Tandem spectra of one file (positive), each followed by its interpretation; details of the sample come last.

spec = Spectrum(Id="F1", PrecMz=377.3257, Charge="1+", mz_values=[89.060,195.123,123.053,133.086,101.071,151.097,177.112,107.070,133.880,227.106,305.257,187.976,140.134], intensity_values=[100.0,72.9,60.0,50.2,12.6,10.4,8.7,6.2,5.8,5.7,5.6,5.3,5.1], ann=["","C8H19O5+ (loss of C13H26)","","","","C6H15O4+","","C4H11O3+","","","","",""])
Annotation: Ion C21H45O5+, likely [M+H]+ of C21H44O5; structure open. Likely class: Organooxygen compounds. It comes off at 6.2 min.
Ranked candidates for C21H44O5 [M+H]+: 2-[2-[2-(2-tridecoxyethoxy)ethoxy]ethoxy]ethanol, CCCCCCCCCCCCCOCCOCCOCCOCCO 46%; other 54%

spec = Spectrum(Id="F2", PrecMz=482.4061, Charge="1+", mz_values=[89.060,133.086,85.102,465.377,177.112,283.175,271.263,440.948,90.977,417.103,288.922,359.747,111.117,85.106,262.304,78.971,90.956], intensity_values=[100.0,53.9,16.5,16.3,13.8,13.4,6.7,4.0,3.9,3.5,3.5,3.3,3.2,2.9,2.9,2.6,2.5], ann=["","","C6H13+","C25H53O7+ (loss of NH3)","","C12H27O7+ (loss of C13H29N)","","","","","","","","","","",""])
Annotation: Ion C25H56NO7+, likely [M+NH4]+ of C25H52O7; structure open. Likely class: Organooxygen compounds. It comes off at 6.3 min.
Ranked candidates for C25H52O7 [M+NH4]+: CCCCCCCCCCCCCOCCOCCOCCOCCOCCOCCO 30%; CC(C)CCCCCCCCCCOCCOCCOCCOCCOCCOCCO 12%; other 58%

spec = Spectrum(Id="F3", PrecMz=648.4319, Charge="1+", mz_values=[313.274,451.342,93.070,339.289,213.112,187.096,95.086,85.101,81.070,257.247,111.080,139.075,83.086,97.101,109.101,123.117,239.237,119.034,151.148], intensity_values=[100.0,26.1,14.5,8.8,8.5,7.2,7.1,4.1,3.6,3.2,3.1,2.8,2.8,2.7,2.3,2.1,1.7,1.1,1.0], ann=["C19H37O3+","C27H47O5+ (loss of C6H15NO6)","C7H9+","C21H39O3+","C11H17O4+","C9H15O4+","C7H11+","C6H13+","","","","","","","","","","",""])
Annotation: Ion C33H62NO11+, likely [M+NH4]+ of C33H58O11; structure open. It comes off at 6.3 min.

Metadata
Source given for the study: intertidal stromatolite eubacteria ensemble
MS platform: Q Exactive
Preparation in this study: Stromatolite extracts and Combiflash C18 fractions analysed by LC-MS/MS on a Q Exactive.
This injection: setting: intertidal pool
Dataset: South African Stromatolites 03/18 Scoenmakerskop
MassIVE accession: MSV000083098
